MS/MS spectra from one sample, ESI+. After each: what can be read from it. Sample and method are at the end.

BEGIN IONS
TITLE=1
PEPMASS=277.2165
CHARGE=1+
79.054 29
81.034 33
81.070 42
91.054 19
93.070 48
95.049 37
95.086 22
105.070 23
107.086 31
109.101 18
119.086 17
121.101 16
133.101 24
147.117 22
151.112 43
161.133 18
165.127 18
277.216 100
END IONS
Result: Ion formula C18H29O2+; adduct and structure open. RT = 6.1 min

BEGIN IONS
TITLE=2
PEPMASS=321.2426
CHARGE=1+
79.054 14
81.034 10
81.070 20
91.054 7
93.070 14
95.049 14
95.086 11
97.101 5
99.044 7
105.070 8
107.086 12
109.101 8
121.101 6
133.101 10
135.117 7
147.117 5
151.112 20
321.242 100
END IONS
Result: Ion formula C20H33O3+; adduct and structure open. RT = 6.2 min

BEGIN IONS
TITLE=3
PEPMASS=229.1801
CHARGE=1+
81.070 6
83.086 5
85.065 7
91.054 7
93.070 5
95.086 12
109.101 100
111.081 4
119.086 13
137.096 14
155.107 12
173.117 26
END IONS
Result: Ion formula C13H25O3+; adduct and structure open. RT = 6.2 min

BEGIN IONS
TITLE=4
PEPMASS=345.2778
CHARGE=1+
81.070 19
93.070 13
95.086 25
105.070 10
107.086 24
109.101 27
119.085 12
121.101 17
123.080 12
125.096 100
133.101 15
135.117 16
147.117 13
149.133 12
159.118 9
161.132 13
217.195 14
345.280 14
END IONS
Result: Ion formula C23H37O2+; adduct and structure open. RT = 6.3 min.
Candidates for C23H36O2 [M+H]+, with the chance of each: 2,6,10,14-tetramethyl-18-oxononadeca-2,6,10,14-tetraenal, CC(=O)CCC=C(C)CCC=C(C)CCC=C(C)CCC=C(C)C=O 0.13; not listed 0.87

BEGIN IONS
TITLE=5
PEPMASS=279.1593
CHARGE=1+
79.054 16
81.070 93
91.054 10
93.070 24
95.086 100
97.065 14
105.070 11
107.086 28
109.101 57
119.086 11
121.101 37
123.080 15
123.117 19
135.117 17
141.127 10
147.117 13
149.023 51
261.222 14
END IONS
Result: Likely formula C16H22O4 ([M+H]+, ion C16H23O4+). RT = 6.3 min

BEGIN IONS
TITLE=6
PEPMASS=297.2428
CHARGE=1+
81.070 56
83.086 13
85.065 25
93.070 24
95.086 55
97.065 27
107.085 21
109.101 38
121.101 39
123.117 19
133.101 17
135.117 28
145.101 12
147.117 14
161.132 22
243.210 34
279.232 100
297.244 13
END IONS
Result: Ion formula C18H33O3+; adduct and structure open. RT = 6.3 min

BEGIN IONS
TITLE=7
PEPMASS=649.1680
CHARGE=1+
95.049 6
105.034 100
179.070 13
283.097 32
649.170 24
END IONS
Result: Unassigned. RT = 6.3 min

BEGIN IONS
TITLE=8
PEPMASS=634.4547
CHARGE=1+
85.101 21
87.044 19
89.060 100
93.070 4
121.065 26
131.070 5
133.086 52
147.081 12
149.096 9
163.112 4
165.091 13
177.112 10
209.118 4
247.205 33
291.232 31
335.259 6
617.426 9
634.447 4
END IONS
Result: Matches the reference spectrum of Nonoxynol-9. Formula C33H60O10, ion [M+NH4]+, structure CCCCCCCCCc1ccc(OCCOCCOCCOCCOCCOCCOCCOCCOCCO)cc1. RT = 6.3 min

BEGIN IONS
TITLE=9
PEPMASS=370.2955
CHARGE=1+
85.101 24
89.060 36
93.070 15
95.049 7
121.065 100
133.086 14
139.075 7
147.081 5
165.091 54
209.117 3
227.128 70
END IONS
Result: Likely formula C21H36O4 ([M+NH4]+, ion C21H40NO4+). Likely class: Phenol ethers. RT = 6.4 min.
Candidates for C21H36O4 [M+NH4]+, with the chance of each: CCCCCCC(C)(C)c1ccc(OCCOCCOCCO)cc1 0.29; not listed 0.71

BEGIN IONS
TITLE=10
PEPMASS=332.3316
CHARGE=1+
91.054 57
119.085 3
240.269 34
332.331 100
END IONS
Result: Ion formula C23H42N+; adduct and structure open. RT = 6.5 min

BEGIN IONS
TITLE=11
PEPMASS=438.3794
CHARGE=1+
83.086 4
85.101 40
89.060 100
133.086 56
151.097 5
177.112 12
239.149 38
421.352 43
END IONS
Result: Likely formula C23H48O6 ([M+NH4]+, ion C23H52NO6+). Likely class: Organooxygen compounds. RT = 6.6 min.
Candidates for C23H48O6 [M+NH4]+, with the chance of each: 2-[2-[2-[2-(2-tridecoxyethoxy)ethoxy]ethoxy]ethoxy]ethanol, CCCCCCCCCCCCCOCCOCCOCCOCCOCCO 0.30; not listed 0.70

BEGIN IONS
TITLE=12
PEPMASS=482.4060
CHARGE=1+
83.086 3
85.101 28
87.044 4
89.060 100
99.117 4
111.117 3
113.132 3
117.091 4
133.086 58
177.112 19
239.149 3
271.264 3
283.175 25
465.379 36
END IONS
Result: Likely formula C25H52O7 ([M+NH4]+, ion C25H56NO7+). Likely class: Organooxygen compounds. RT = 6.6 min.
Candidates for C25H52O7 [M+NH4]+, with the chance of each: CCCCCCCCCCCCCOCCOCCOCCOCCOCCOCCO 0.30; CC(C)CCCCCCCCCCOCCOCCOCCOCCOCCOCCO 0.09; not listed 0.61

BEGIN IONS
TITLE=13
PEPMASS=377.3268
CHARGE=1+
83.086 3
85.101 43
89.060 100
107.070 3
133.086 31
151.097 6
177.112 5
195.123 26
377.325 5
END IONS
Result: Ion formula C21H45O5+; adduct and structure open. RT = 6.6 min

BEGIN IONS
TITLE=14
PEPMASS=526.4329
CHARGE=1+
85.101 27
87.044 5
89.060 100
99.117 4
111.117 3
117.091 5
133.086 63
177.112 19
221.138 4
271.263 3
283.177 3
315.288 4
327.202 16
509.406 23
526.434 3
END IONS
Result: Likely formula C27H56O8 ([M+NH4]+, ion C27H60NO8+). Likely class: Organooxygen compounds. RT = 6.6 min.
Candidates for C27H56O8 [M+NH4]+, with the chance of each: CCCCCCCCCCCCCOCCOCCOCCOCCOCCOCCOCCO 0.19; CCCCCCCCCCCC(C)OCCOCCOCCOCCOCCOCCOCCO (in silico) 0.10; not listed 0.71

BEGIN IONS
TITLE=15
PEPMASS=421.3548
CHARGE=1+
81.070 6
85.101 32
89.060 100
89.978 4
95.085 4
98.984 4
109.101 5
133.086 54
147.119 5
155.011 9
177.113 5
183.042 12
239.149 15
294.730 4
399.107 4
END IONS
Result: Likely formula C23H48O6 ([M+H]+, ion C23H49O6+). RT = 6.6 min.
Candidates for C23H48O6 [M+H]+, with the chance of each: 2-[2-[2-[2-(2-tridecoxyethoxy)ethoxy]ethoxy]ethoxy]ethanol, CCCCCCCCCCCCCOCCOCCOCCOCCOCCO 0.30; CCCCCCC(C)CCCCCOCCOCCOCCOCCOCCO (in silico) 0.03; not listed 0.67

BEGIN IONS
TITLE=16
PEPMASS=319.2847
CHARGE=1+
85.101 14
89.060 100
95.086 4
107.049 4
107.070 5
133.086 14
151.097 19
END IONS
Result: Formula C18H38O4, ion [M+H]+. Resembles Triethylene Glycol Monododecyl Ether (CCCCCCCCCCCCOCCOCCOCCO) but not peak for peak; possibly an isomer. Branching and double-bond position are not determined by this spectrum. RT = 6.6 min

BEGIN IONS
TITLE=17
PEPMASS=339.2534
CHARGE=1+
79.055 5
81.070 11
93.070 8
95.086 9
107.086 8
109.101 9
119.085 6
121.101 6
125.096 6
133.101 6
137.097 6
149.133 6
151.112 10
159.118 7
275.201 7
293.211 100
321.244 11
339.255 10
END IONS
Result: Ion formula C20H35O4+; adduct and structure open. RT = 6.7 min

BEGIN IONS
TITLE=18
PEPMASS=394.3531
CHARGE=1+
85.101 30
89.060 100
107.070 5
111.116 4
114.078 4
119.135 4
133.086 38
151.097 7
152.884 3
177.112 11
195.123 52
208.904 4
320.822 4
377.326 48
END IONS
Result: Likely formula C21H44O5 ([M+NH4]+, ion C21H48NO5+). Likely class: Organooxygen compounds. RT = 6.7 min.
Candidates for C21H44O5 [M+NH4]+, with the chance of each: 2-[2-[2-(2-tridecoxyethoxy)ethoxy]ethoxy]ethanol, CCCCCCCCCCCCCOCCOCCOCCOCCO 0.13; 2-[2-[2-(2-tridecan-7-yloxyethoxy)ethoxy]ethoxy]ethanol, CCCCCCC(CCCCCC)OCCOCCOCCOCCO 0.06; CCCCCCCCCCCC(C)OCCOCCOCCOCCO (in silico) 0.04; not listed 0.77

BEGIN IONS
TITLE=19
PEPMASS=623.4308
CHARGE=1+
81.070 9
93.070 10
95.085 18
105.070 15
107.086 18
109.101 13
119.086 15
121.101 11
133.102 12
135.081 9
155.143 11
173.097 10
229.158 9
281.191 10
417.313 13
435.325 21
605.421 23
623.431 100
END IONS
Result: Ion formula C39H59O6+; adduct and structure open. RT = 6.7 min

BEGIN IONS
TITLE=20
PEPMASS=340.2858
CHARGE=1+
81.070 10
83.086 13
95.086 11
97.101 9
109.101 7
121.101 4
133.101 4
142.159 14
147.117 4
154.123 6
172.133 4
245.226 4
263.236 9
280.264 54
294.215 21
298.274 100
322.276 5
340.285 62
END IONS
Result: Tentative composition C20H38NO3+. RT = 6.7 min

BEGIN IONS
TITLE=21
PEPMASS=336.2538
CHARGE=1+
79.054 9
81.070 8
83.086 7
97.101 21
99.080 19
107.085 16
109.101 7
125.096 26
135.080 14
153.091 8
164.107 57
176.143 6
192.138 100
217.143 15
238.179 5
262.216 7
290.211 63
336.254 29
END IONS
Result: Ion formula C20H34NO3+; adduct and structure open. RT = 6.8 min

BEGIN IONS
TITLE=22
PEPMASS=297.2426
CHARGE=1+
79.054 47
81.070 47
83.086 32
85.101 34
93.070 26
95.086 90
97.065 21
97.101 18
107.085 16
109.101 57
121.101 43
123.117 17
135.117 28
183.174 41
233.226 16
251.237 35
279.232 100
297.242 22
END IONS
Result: Ion formula C18H33O3+; adduct and structure open. RT = 6.8 min

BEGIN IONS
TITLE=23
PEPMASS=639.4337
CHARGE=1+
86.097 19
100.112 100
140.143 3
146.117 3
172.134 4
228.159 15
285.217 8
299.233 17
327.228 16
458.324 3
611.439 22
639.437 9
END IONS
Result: Likely formula C33H58N4O8 ([M+H]+, ion C33H59N4O8+). Likely class: Peptidomimetics. RT = 6.9 min.
Candidates for C33H58N4O8 [M+H]+, with the chance of each: Sporidesmolide-I, CC(C)CC1N=C(O)C(C(C)C)N=C(O)C(C(C)C)OC(=O)C(CC(C)C)N(C)C(=O)C(C(C)C)N=C(O)C(C(C)C)OC1=O 0.30; CC(C)CC1NC(=O)C(C(C)C)NC(=O)CC(C)COC(=O)C(CC(C)C)N(C)C(=O)C(C(C)C)NC(=O)C(C(C)C)OC1=O 0.15; not listed 0.55

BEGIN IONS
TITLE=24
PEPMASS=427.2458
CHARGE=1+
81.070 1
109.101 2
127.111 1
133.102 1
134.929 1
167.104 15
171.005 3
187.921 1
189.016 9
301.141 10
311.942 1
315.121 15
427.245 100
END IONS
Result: Likely formula C24H36O5 ([M+Na]+, ion C24H36NaO5+). RT = 7.1 min.
Candidates for C24H36O5 [M+Na]+, with the chance of each: CCCCC(CC)COC(=O)c1ccccc1C(=O)OCC(CC)CCC(C)=O (in silico) 0.08; 2-O-octanoyl 1-O-octyl benzene-1,2-dicarboxylate, CCCCCCCCOC(=O)c1ccccc1C(=O)OC(=O)CCCCCCC 0.05; not listed 0.87

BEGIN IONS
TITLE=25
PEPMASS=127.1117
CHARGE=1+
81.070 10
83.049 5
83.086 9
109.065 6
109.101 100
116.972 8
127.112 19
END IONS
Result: Ion formula C8H15O+; adduct and structure open. RT = 7.1 min

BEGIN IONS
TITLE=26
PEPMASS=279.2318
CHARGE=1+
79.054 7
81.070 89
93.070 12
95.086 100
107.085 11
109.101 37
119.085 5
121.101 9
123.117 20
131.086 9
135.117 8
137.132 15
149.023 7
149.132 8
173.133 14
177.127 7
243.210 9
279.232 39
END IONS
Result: [M+H]+ of C18H30O2. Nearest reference: FA 18:3; the fit is partial. RT = 7.2 min

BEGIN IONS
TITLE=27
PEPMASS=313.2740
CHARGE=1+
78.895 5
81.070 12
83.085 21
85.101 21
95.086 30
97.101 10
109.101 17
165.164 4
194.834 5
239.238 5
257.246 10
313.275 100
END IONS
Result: Ion formula C19H37O3+; adduct and structure open. RT = 7.2 min

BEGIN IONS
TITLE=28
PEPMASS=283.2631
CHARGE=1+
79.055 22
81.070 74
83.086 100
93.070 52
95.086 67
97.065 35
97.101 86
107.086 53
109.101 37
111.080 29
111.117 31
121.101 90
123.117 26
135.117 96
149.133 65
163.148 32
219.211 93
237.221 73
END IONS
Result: [M+H]+ of C18H34O2. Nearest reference: FA 18:1; the fit is partial. Double-bond position and branching are not determined. RT = 7.3 min

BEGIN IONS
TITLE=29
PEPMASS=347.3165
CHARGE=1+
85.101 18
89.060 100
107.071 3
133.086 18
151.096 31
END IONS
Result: Likely formula C20H42O4 ([M+H]+, ion C20H43O4+). RT = 7.3 min.
Candidates for C20H42O4 [M+H]+, with the chance of each: 2-[2-(2-tetradecoxyethoxy)ethoxy]ethanol, CCCCCCCCCCCCCCOCCOCCOCCO 0.59; not listed 0.41

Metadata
Study organism: Homo sapiens
MS platform: Q Exactive
Study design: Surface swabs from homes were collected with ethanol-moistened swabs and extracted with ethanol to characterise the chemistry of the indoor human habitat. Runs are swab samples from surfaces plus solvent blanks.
Material: surface swab
Extract: ethanol
Setting: house
Data set: Homechem LCMS data
Keywords: human habitat, house, surfaces, kitchen, bathroom, living room
